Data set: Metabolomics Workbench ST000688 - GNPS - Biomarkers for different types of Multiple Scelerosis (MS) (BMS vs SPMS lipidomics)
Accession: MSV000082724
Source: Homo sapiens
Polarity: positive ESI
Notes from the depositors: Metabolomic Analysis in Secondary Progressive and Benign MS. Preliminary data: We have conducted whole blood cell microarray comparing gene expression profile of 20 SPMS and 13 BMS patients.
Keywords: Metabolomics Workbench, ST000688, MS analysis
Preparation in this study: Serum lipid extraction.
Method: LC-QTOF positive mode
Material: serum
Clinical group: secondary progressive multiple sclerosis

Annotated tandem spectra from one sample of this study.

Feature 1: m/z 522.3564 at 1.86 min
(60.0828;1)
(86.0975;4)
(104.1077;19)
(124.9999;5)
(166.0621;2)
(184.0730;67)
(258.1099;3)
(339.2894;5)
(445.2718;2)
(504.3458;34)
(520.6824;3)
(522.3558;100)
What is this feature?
Lipid: LPC 18:1 (C26H52NO7P, [M+H]+). The chain is known only by its carbons and double bonds.
Fragment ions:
86.0975 C5H12N+
104.1077 C5H14NO+
124.9999 C2H6O4P+
184.0730 C5H15NO4P+
258.1099 C8H21NO6P+
339.2894 C21H39O3+
504.3458 C26H51NO6P+ (loss of H2O)
522.3558 C26H53NO7P+ precursor

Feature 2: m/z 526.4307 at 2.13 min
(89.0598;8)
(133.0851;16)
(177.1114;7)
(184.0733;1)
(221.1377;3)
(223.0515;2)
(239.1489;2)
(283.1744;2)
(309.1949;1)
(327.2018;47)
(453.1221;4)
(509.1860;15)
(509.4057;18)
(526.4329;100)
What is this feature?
Ion C27H60NO8+, likely [M+NH4]+ of C27H56O8; structure open. Likely class: Organooxygen compounds.
Fragment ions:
327.2018 C14H31O8+
509.4057 C27H57O8+ (loss of NH3)
526.4329 C27H60NO8+ precursor

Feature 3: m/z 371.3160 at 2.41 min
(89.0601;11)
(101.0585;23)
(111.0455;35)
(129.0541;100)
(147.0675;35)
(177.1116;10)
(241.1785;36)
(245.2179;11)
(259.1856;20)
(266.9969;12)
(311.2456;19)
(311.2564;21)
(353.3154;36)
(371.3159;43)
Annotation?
The ion is C22H43O4+.
Fragment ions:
101.0585 C5H9O2+
129.0541 C6H9O3+
241.1785 C14H25O3+
311.2564 C19H35O3+ (loss of C3H8O)
371.3159 C22H43O4+ precursor

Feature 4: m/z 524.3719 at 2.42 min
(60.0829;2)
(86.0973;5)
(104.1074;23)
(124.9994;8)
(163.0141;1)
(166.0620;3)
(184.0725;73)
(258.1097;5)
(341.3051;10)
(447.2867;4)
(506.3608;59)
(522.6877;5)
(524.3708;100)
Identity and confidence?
[M+H]+ of LPC 18:0, C26H54NO7P (rule-based lipid annotation). Branching and the place of the chain on the backbone are not determined.
Fragment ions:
86.0973 C5H12N+
104.1074 C5H14NO+
124.9994 C2H6O4P+
166.0620 C5H13NO3P+
184.0725 C5H15NO4P+
258.1097 C8H21NO6P+
341.3051 C21H41O3+
447.2867 C23H44O6P+ (loss of C3H11NO)
506.3608 C26H53NO6P+ (loss of H2O)
524.3708 C26H55NO7P+ precursor

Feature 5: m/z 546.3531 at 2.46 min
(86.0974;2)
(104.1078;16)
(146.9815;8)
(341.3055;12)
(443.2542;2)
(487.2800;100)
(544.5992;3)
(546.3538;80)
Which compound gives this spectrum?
[M+Na]+ of LPC 18:0, C26H54NO7P; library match, given at the level the spectrum supports. Branching and the place of the chain on the backbone are not determined. Class: lysophosphatidylcholine.
Fragment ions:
104.1078 C5H14NO+
146.9815 C2H5NaO4P+
341.3055 C21H41O3+
443.2542 C21H41NaO6P+
487.2800 C23H45NaO7P+ (loss of C3H9N)
546.3538 C26H54NNaO7P+ precursor

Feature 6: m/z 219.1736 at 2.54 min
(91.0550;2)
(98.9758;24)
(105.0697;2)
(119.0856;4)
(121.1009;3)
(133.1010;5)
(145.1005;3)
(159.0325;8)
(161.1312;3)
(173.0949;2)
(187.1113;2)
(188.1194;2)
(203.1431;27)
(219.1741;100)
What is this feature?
The ion is C15H23O+.
Fragment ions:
91.0550 C7H7+
105.0697 C8H9+
119.0856 C9H11+
121.1009 C9H13+ (loss of C6H10O)
133.1010 C10H13+ (loss of C5H10O)
145.1005 C11H13+ (loss of C4H10O)
161.1312 C12H17+ (loss of C3H6O)
203.1431 C14H19O+ (loss of CH4)
219.1741 C15H23O+ precursor
Candidates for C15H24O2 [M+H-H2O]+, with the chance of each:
3,5-Di-tert-butyl-4-hydroxybenzyl alcohol, CC(C)(C)c1cc(CO)cc(C(C)(C)C)c1O 0.30
something else 0.70

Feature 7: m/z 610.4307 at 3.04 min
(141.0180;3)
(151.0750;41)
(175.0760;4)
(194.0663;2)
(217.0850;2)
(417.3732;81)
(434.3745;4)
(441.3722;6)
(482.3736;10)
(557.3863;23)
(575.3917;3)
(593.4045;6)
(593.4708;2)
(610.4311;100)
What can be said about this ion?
Ion C34H60NO8+, likely [M+NH4]+ of C34H56O8; structure open. Likely class: Prenol lipids.
Fragment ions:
151.0750 C9H11O2+
175.0760 C11H11O2+
417.3732 C28H49O2+
441.3722 C30H49O2+
482.3736 C32H50O3+•
557.3863 C34H53O6+ (loss of 2 H2O + NH3)
593.4045 C34H57O8+ (loss of NH3)
610.4311 C34H60NO8+ precursor
Candidates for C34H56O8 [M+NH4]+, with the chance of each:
Cc1c(OC2OC(C(=O)O)C(O)C(O)C2O)cc2c(c1C)OC(C)(CCCC(C)CCCC(C)CCCC(C)C)CC2 (in silico) 0.19
something else 0.81

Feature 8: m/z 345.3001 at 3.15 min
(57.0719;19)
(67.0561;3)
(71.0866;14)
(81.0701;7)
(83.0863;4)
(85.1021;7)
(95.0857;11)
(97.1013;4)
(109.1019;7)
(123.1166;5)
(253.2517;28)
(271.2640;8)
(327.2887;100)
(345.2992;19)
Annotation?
The ion is C20H41O4+. Likely class: Glycerolipids.
Fragment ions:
71.0866 C5H11+
81.0701 C6H9+
83.0863 C6H11+
85.1021 C6H13+
95.0857 C7H11+
97.1013 C7H13+
109.1019 C8H13+
123.1166 C9H15+
253.2517 C17H33O+ (loss of C3H8O3)
271.2640 C17H35O2+ (loss of C3H6O2)
327.2887 C20H39O3+ (loss of H2O)
345.2992 C20H41O4+ precursor

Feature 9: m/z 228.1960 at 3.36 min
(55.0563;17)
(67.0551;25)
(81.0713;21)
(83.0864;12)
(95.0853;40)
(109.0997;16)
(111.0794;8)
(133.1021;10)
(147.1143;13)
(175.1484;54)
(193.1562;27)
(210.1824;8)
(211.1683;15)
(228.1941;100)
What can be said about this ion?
The ion is C13H26NO2+. Likely class: Fatty Acyls.
Fragment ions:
67.0551 C5H7+
83.0864 C6H11+
95.0853 C7H11+
111.0794 C7H11O+
133.1021 C10H13+ (loss of C3H13NO2)
175.1484 C13H19+ (loss of 2 H2O + NH3)
211.1683 C13H23O2+ (loss of NH3)
228.1941 C13H26NO2+ precursor

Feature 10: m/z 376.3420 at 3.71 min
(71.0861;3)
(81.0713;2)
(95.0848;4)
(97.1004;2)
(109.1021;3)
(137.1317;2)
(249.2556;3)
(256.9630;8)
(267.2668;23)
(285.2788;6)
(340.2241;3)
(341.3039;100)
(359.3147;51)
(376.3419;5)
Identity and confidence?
Ion C21H46NO4+, likely [M+NH4]+ of C21H42O4; structure open. Likely class: Glycerolipids.
Fragment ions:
95.0848 C7H11+
267.2668 C18H35O+
285.2788 C18H37O2+ (loss of C3H9NO2)
341.3039 C21H41O3+ (loss of H2O + NH3)
359.3147 C21H43O4+ (loss of NH3)
376.3419 C21H46NO4+ precursor

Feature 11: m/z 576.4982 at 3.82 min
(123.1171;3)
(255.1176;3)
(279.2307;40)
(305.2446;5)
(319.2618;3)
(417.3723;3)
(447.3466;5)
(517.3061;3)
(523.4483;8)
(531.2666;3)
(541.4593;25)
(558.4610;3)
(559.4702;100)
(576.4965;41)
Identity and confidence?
Ion C36H66NO4+, likely [M+NH4]+ of C36H62O4; structure open.
Fragment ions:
279.2307 C18H31O2+
447.3466 C28H47O4+
523.4483 C36H59O2+ (loss of 2 H2O + NH3)
541.4593 C36H61O3+ (loss of H2O + NH3)
559.4702 C36H63O4+ (loss of NH3)
576.4965 C36H66NO4+ precursor

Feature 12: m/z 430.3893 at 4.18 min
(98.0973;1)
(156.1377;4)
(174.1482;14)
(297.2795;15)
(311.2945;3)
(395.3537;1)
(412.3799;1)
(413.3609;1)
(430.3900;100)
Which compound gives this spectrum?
Ion C25H52NO4+, likely [M+H]+ of C25H51NO4; structure open. Likely class: Fatty Acyls.
Fragment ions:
98.0973 C6H12N+
156.1377 C9H18NO+
174.1482 C9H20NO2+
297.2795 C19H37O2+
311.2945 C20H39O2+
395.3537 C25H47O3+ (loss of H2O + NH3)
412.3799 C25H50NO3+ (loss of H2O)
413.3609 C25H49O4+ (loss of NH3)
430.3900 C25H52NO4+ precursor
Candidates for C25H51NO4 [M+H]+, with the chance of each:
CCCCCCCCCCCCCCCC(=O)OC(C)CN(CC(C)O)CC(C)O (in silico) 0.17
something else 0.83

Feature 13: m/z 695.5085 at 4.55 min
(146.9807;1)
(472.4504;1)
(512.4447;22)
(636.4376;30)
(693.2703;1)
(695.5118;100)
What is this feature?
Ion C37H73N2NaO6P+, likely [M+Na]+ of C37H73N2O6P; structure open. Likely class: Sphingolipids.
Fragment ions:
636.4376 C34H64NNaO6P+ (loss of C3H9N)
695.5118 C37H73N2NaO6P+ precursor

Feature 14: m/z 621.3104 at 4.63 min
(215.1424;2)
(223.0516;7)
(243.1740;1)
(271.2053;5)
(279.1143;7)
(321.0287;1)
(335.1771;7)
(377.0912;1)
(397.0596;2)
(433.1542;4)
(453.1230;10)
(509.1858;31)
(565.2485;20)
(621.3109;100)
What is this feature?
Ion C33H51O7P2+, likely [M+H]+ of C33H50O7P2; structure open. Likely class: Benzene and substituted derivatives.
Fragment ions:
215.1424 C15H19O+
223.0516 C11H12O3P+
271.2053 C19H27O+
279.1143 C15H20O3P+
397.0596 C17H19O7P2+
433.1542 C19H31O7P2+
453.1230 C21H27O7P2+
509.1858 C25H35O7P2+
565.2485 C29H43O7P2+ (loss of C4H8)
Candidates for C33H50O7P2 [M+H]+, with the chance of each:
CC(C)(C)c1ccc(OP2OCC3(CO2)COP(=O)(Oc2ccc(C(C)(C)C)cc2C(C)(C)C)OC3)c(C(C)(C)C)c1 0.30
CC(C)(C)c1ccc(OP2(=O)OCC3(CO2)COP(=O)(c2ccc(C(C)(C)C)cc2C(C)(C)C)OC3)c(C(C)(C)C)c1 (in silico) 0.04
something else 0.66

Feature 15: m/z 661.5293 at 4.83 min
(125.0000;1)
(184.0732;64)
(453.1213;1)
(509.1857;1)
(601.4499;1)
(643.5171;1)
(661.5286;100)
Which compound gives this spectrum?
[M+H]+ of SM 31:1;O2, C36H73N2O6P (rule-based lipid annotation).
Fragment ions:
184.0732 C5H15NO4P+
661.5286 C36H74N2O6P+ precursor

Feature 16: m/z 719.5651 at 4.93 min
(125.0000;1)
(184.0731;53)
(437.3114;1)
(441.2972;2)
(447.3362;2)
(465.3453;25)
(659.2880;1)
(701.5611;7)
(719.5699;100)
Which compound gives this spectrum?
Ion C39H80N2O7P+, likely [M+H]+ of C39H79N2O7P; structure open.
Fragment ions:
184.0731 C5H15NO4P+
465.3453 C23H50N2O5P+
701.5611 C39H78N2O6P+ (loss of H2O)
719.5699 C39H80N2O7P+ precursor

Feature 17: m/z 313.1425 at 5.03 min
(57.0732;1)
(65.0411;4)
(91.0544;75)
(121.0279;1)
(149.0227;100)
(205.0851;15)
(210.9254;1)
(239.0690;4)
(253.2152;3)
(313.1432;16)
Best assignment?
[M+H]+ of C19H20O4: Benzyl butyl phthalate, CCCCOC(=O)c1ccccc1C(=O)OCc1ccccc1, or an isomer much like it. Likely class: Benzene and substituted derivatives.
Fragment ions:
91.0544 C7H7+
149.0227 C8H5O3+
205.0851 C12H13O3+
313.1432 C19H21O4+ precursor
Candidates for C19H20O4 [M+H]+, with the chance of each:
Benzyl butyl phthalate, CCCCOC(=O)c1ccccc1C(=O)OCc1ccccc1 0.42
something else 0.58

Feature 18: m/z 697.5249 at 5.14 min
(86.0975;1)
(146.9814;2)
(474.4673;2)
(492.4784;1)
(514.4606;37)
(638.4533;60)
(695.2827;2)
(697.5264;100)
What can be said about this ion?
Lipid SM 32:1;O2 (C37H75N2O6P, [M+Na]+); chains and positions are not fixed.
Fragment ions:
638.4533 C34H66NNaO6P+ (loss of C3H9N)
697.5264 C37H75N2NaO6P+ precursor

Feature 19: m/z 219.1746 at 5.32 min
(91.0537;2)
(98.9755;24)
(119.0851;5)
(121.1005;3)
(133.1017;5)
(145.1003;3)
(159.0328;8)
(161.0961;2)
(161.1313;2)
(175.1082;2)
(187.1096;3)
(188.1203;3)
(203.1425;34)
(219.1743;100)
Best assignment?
The ion is C15H23O+.
Fragment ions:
91.0537 C7H7+
119.0851 C9H11+
121.1005 C9H13+ (loss of C6H10O)
133.1017 C10H13+ (loss of C5H10O)
145.1003 C11H13+ (loss of C4H10O)
161.0961 C11H13O+ (loss of C4H10)
161.1313 C12H17+ (loss of C3H6O)
203.1425 C14H19O+ (loss of CH4)
219.1743 C15H23O+ precursor
Candidates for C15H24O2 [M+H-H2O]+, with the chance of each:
3,5-Di-tert-butyl-4-hydroxybenzyl alcohol, CC(C)(C)c1cc(CO)cc(C(C)(C)C)c1O 0.30
something else 0.70

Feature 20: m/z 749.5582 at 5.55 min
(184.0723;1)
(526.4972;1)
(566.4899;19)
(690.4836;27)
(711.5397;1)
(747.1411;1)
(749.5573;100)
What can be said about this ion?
Ion C41H79N2NaO6P+, likely [M+Na]+ of C41H79N2O6P; structure open. Likely class: Sphingolipids.
Fragment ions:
690.4836 C38H70NNaO6P+ (loss of C3H9N)
749.5573 C41H79N2NaO6P+ precursor
